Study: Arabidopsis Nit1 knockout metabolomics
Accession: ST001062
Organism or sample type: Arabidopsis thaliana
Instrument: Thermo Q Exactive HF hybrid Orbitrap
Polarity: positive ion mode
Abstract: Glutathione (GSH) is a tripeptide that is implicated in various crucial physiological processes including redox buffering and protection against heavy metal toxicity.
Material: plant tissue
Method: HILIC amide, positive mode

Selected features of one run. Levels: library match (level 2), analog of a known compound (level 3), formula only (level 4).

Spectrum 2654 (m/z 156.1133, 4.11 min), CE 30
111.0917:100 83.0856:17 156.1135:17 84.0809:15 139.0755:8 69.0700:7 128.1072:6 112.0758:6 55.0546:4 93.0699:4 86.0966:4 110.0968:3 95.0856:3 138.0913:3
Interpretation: Likely formula C7H13N3O ([M+H]+, ion C7H14N3O+). Class: Carboxylic acids and derivatives. Estimated probability 0.71.
Peak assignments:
156.1135 C7H14N3O+ precursor
112.0758 C6H10NO+ (CH4N2 lost)
111.0917 C6H11N2+ (CH3NO lost)
84.0809 C5H10N+ (C2H4N2O lost)
83.0856 C6H11+ (CH3N3O lost)
69.0700 C5H9+ (C2H5N3O lost)
55.0546 C4H7+ (C3H7N3O lost)

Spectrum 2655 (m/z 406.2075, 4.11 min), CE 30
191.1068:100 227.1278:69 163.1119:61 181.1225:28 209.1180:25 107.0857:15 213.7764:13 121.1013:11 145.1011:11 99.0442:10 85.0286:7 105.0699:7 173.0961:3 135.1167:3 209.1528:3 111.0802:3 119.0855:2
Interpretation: Likely formula C18H28O9 ([M+NH4]+, ion C18H32NO9+). Estimated probability 0.99.
Possible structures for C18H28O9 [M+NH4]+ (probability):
12:4+3O fatty acyl hexoside, O=C(O)CC1CCC(=O)C1CC=CCCOC1OC(CO)C(O)C(O)C1O (0.06)
CC=CC(CC1C(=O)CCC1CC(=O)O)OC1OC(CO)C(O)C(O)C1O (0.05)
none of these (0.89)
Peak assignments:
227.1278 C12H19O4+ (C6H13NO5 lost)
209.1180 C12H17O3+ (C6H15NO6 lost)
191.1068 C12H15O2+
181.1225 C11H17O2+
163.1119 C11H15O+
145.1011 C11H13+
121.1013 C9H13+
107.0857 C8H11+
105.0699 C8H9+
99.0442 C5H7O2+
85.0286 C4H5O2+

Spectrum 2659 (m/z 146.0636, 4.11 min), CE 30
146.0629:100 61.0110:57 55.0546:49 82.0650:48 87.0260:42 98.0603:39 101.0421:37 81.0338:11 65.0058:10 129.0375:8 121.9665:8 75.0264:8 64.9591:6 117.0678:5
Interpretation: Composition C6H12NOS+; not identified further. Class: Sulfoxides. Estimated probability 1.00.
Peak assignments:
146.0629 C6H12NOS+ precursor
129.0375 C6H9OS+ (NH3 lost)
101.0421 C5H9S+ (CH3NO lost)
98.0603 C5H8NO+ (CH4S lost)
87.0260 C4H7S+ (C2H5NO lost)
82.0650 C5H8N+ (CH4OS lost)
81.0338 C5H5O+ (CH7NS lost)
75.0264 C3H7S+ (C3H5NO lost)
65.0058 CH5OS+ (C5H7N lost)
61.0110 C2H5S+ (C4H7NO lost)
55.0546 C4H7+ (C2H5NOS lost)

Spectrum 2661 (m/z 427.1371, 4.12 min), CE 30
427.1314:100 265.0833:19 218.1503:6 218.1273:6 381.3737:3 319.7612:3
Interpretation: Not annotated.

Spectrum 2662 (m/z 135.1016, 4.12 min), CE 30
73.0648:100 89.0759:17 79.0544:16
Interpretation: Composition C6H15O3+; not identified further. May be an in-source fragment. Estimated probability 1.00.
Peak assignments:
73.0648 C4H9O+ (C2H6O2 lost)

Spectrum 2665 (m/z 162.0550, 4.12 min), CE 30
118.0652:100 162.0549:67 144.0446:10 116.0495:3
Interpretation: Indole-3-carboxylic acid, C9H7NO2, [M+H]+, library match (level 2). SMILES O=C(O)c1c[nH]c2ccccc12. Belongs to Organoheterocyclic compounds > Indoles and derivatives.
Peak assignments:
162.0549 C9H8NO2+ precursor
144.0446 C9H6NO+ (H2O lost)
118.0652 C8H8N+ (CO2 lost)
116.0495 C8H6N+ (CH2O2 lost)

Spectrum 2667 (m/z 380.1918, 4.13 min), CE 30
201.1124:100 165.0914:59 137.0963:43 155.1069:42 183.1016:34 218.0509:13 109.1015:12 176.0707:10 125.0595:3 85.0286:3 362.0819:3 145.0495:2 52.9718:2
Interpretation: Likely formula C16H26O9 ([M+NH4]+, ion C16H30NO9+). Estimated probability 0.99.
Peak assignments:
218.0509 C4H12NO9+ (C12H18 lost)
201.1124 C10H17O4+ (C6H13NO5 lost)
183.1016 C10H15O3+ (C6H15NO6 lost)
176.0707 C10H10NO2+
165.0914 C10H13O2+
155.1069 C9H15O2+
137.0963 C9H13O+
109.1015 C8H13+

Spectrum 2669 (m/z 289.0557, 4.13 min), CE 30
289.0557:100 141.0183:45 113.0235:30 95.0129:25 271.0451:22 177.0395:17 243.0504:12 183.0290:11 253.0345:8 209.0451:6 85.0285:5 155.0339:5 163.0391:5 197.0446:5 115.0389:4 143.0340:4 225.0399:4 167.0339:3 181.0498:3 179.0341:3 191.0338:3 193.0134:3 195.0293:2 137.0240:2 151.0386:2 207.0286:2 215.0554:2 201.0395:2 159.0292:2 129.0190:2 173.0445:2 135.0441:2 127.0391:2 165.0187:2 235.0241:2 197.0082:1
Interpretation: Likely formula C11H12O9 ([M+H]+, ion C11H13O9+). Estimated probability 0.72.
Peak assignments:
289.0557 C11H13O9+ precursor
271.0451 C11H11O8+ (H2O lost)
253.0345 C11H9O7+ (2 H2O lost)
243.0504 C10H11O7+ (CH2O2 lost)
225.0399 C10H9O6+ (CH2O2 + H2O lost)
215.0554 C9H11O6+ (C2H2O3 lost)
209.0451 C10H9O5+ (CH4O4 lost)
207.0286 C10H7O5+ (CH6O4 lost)
201.0395 C8H9O6+ (C3H4O3 lost)
197.0446 C9H9O5+ (C2H4O4 lost)
195.0293 C9H7O5+ (C2H6O4 lost)
193.0134 C9H5O5+ (C2H8O4 lost)
191.0338 C10H7O4+ (CH6O5 lost)
183.0290 C8H7O5+ (C3H6O4 lost)
181.0498 C9H9O4+ (C2H4O5 lost)
179.0341 C9H7O4+ (C2H6O5 lost)
177.0395 C6H9O6+ (C5H4O3 lost)
167.0339 C8H7O4+ (C3H6O5 lost)
163.0391 C9H7O3+ (C2H6O6 lost)
159.0292 C6H7O5+ (C5H6O4 lost)
155.0339 C7H7O4+ (C4H6O5 lost)
151.0386 C8H7O3+ (C3H6O6 lost)
143.0340 C6H7O4+ (C5H6O5 lost)
141.0183 C6H5O4+ (C5H8O5 lost)
137.0240 C7H5O3+ (C4H8O6 lost)
129.0190 C5H5O4+ (C6H8O5 lost)
115.0389 C5H7O3+ (C6H6O6 lost)
113.0235 C5H5O3+ (C6H8O6 lost)
95.0129 C5H3O2+ (C6H10O7 lost)
85.0285 C4H5O2+

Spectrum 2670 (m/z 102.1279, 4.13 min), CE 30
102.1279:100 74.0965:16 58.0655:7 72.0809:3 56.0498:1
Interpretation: Likely formula C6H15N ([M+H]+, ion C6H16N+). Class: Organonitrogen compounds. Estimated probability 0.92.
Possible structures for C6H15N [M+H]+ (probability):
Triethylamine, CCN(CC)CC (0.45)
none of these (0.55)
Peak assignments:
102.1279 C6H16N+ precursor
74.0965 C4H12N+ (C2H4 lost)
72.0809 C4H10N+ (C2H6 lost)
58.0655 C3H8N+ (C3H8 lost)

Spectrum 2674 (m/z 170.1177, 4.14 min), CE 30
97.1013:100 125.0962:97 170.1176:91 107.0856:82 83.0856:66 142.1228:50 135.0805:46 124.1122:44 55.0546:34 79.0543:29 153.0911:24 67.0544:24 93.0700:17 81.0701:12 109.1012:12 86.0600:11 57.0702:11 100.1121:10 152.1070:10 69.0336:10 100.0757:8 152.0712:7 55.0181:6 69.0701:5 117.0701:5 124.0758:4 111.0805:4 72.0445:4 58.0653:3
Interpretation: Composition C9H16NO2+; not identified further. Estimated probability 1.00.
Peak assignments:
170.1176 C9H16NO2+ precursor
153.0911 C9H13O2+ (NH3 lost)
152.1070 C9H14NO+ (H2O lost)
142.1228 C8H16NO+ (CO lost)
135.0805 C9H11O+ (H2O + NH3 lost)
125.0962 C8H13O+ (CH3NO lost)
124.1122 C8H14N+ (CH2O2 lost)
124.0758 C7H10NO+ (C2H6O lost)
117.0701 C9H9+ (2 H2O + NH3 lost)
111.0805 C7H11O+ (C2H5NO lost)
109.1012 C8H13+ (CH3NO2 lost)
107.0856 C8H11+ (CH5NO2 lost)
100.1121 C6H14N+ (C3H2O2 lost)
100.0757 C5H10NO+ (C4H6O lost)
97.1013 C7H13+ (C2H3NO2 lost)
93.0700 C7H9+ (C2H7NO2 lost)
86.0600 C4H8NO+ (C5H8O lost)
83.0856 C6H11+ (C3H5NO2 lost)
81.0701 C6H9+ (C3H7NO2 lost)
79.0543 C6H7+ (C3H9NO2 lost)
69.0701 C5H9+ (C4H7NO2 lost)
69.0336 C4H5O+ (C5H11NO lost)
67.0544 C5H7+ (C4H9NO2 lost)
57.0702 C4H9+ (C5H7NO2 lost)
55.0546 C4H7+ (C5H9NO2 lost)
55.0181 C3H3O+ (C6H13NO lost)

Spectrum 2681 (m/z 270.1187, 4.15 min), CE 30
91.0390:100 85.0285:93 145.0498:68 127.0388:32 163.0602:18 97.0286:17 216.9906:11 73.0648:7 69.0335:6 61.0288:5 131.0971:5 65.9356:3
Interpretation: Likely formula C9H16O8 ([M+NH4]+, ion C9H20NO8+). Estimated probability 0.99.
Peak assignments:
163.0602 C6H11O5+ (C3H9NO3 lost)
145.0498 C6H9O4+ (C3H11NO4 lost)
127.0388 C6H7O3+ (C3H13NO5 lost)
97.0286 C5H5O2+ (C4H15NO6 lost)
91.0390 C3H7O3+ (C6H13NO5 lost)
85.0285 C4H5O2+ (C5H15NO6 lost)
73.0648 C4H9O+ (C5H11NO7 lost)
69.0335 C4H5O+
61.0288 C2H5O2+

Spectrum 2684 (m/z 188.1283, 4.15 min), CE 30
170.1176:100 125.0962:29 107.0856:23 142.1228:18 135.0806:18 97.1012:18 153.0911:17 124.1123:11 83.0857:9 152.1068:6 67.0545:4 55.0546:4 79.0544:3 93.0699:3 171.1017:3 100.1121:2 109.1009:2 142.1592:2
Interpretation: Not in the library, but it fragments like Azelaic acid (O=C(O)CCCCCCCC(=O)O) offset by -0.9840 = +HN -O. Formula C9H17NO3, [M+H]+. Most simply O replaced by NH (such as acid to amide), position undetermined. The link is tentative.
Peak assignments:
171.1017 C9H15O3+ (NH3 lost)
170.1176 C9H16NO2+ (H2O lost)
153.0911 C9H13O2+ (H2O + NH3 lost)
152.1068 C9H14NO+ (2 H2O lost)
142.1228 C8H16NO+ (CH2O2 lost)
135.0806 C9H11O+ (2 H2O + NH3 lost)
125.0962 C8H13O+ (CH5NO2 lost)
124.1123 C8H14N+ (CH2O2 + H2O lost)
109.1009 C8H13+ (CH5NO3 lost)
107.0856 C8H11+ (CH7NO3 lost)
97.1012 C7H13+ (C2H5NO3 lost)
93.0699 C7H9+ (C2H9NO3 lost)
83.0857 C6H11+ (C3H7NO3 lost)
79.0544 C6H7+ (C3H11NO3 lost)
67.0545 C5H7+ (C4H11NO3 lost)
55.0546 C4H7+ (C5H11NO3 lost)

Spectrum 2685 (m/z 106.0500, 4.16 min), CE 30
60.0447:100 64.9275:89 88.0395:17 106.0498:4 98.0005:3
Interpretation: Likely formula C3H7NO3 ([M+H]+, ion C3H8NO3+). Class: Carboxylic acids and derivatives. Estimated probability 0.97.
Possible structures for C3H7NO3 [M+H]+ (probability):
SERINE, NC(CO)C(=O)O (0.40)
none of these (0.60)
Peak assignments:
106.0498 C3H8NO3+ precursor
88.0395 C3H6NO2+ (H2O lost)
60.0447 C2H6NO+ (CH2O2 lost)

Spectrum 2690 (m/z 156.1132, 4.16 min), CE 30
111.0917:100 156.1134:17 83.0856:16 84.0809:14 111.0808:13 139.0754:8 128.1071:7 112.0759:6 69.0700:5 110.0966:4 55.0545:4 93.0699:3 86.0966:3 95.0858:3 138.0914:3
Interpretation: Composition C7H14N3O+; not identified further. Class: Carboxylic acids and derivatives. Estimated probability 0.98.
Peak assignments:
156.1134 C7H14N3O+ precursor
112.0759 C6H10NO+ (CH4N2 lost)
111.0917 C6H11N2+ (CH3NO lost)
84.0809 C5H10N+ (C2H4N2O lost)
83.0856 C6H11+ (CH3N3O lost)
69.0700 C5H9+ (C2H5N3O lost)
55.0545 C4H7+ (C3H7N3O lost)

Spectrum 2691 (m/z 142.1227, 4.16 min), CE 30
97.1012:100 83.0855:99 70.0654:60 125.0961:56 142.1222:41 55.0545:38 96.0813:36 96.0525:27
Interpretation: Composition C8H16NO+; not identified further. Estimated probability 1.00.
Peak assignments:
142.1222 C8H16NO+ precursor
125.0961 C8H13O+ (NH3 lost)
97.1012 C7H13+ (CH3NO lost)
96.0813 C6H10N+ (C2H6O lost)
83.0855 C6H11+ (C2H5NO lost)
70.0654 C4H8N+ (C4H8O lost)
55.0545 C4H7+ (C4H9NO lost)

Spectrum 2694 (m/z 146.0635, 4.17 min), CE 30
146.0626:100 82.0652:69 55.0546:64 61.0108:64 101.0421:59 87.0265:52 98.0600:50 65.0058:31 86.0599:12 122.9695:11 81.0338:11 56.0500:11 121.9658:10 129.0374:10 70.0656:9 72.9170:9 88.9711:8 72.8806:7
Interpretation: Composition C6H12NOS+; not identified further. Class: Sulfoxides. Estimated probability 1.00.
Peak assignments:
146.0626 C6H12NOS+ precursor
129.0374 C6H9OS+ (NH3 lost)
101.0421 C5H9S+ (CH3NO lost)
98.0600 C5H8NO+ (CH4S lost)
87.0265 C4H7S+ (C2H5NO lost)
86.0599 C4H8NO+ (C2H4S lost)
82.0652 C5H8N+ (CH4OS lost)
81.0338 C5H5O+ (CH7NS lost)
70.0656 C4H8N+ (C2H4OS lost)
65.0058 CH5OS+ (C5H7N lost)
61.0108 C2H5S+ (C4H7NO lost)
56.0500 C3H6N+ (C3H6OS lost)
55.0546 C4H7+ (C2H5NOS lost)

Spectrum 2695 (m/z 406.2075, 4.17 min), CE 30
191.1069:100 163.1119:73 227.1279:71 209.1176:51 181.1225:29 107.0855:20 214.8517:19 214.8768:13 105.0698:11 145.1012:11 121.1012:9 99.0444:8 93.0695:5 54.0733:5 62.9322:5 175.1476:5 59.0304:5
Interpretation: Likely formula C18H28O9 ([M+NH4]+, ion C18H32NO9+). Estimated probability 0.97.
Possible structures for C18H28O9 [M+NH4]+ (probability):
12:4+3O fatty acyl hexoside, O=C(O)CC1CCC(=O)C1CC=CCCOC1OC(CO)C(O)C(O)C1O (0.06)
CC=CC(CC1C(=O)CCC1CC(=O)O)OC1OC(CO)C(O)C(O)C1O (0.05)
none of these (0.89)
Peak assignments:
227.1279 C12H19O4+ (C6H13NO5 lost)
209.1176 C12H17O3+ (C6H15NO6 lost)
191.1069 C12H15O2+
181.1225 C11H17O2+
175.1476 C13H19+
163.1119 C11H15O+
145.1012 C11H13+
121.1012 C9H13+
107.0855 C8H11+
105.0698 C8H9+
99.0444 C5H7O2+
93.0695 C7H9+

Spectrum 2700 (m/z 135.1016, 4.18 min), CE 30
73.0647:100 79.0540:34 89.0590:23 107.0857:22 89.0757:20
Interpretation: Composition C6H15O3+; not identified further. Class: Organooxygen compounds. May be an in-source fragment. Estimated probability 1.00.
Peak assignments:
89.0590 C4H9O2+ (C2H6O lost)
73.0647 C4H9O+ (C2H6O2 lost)
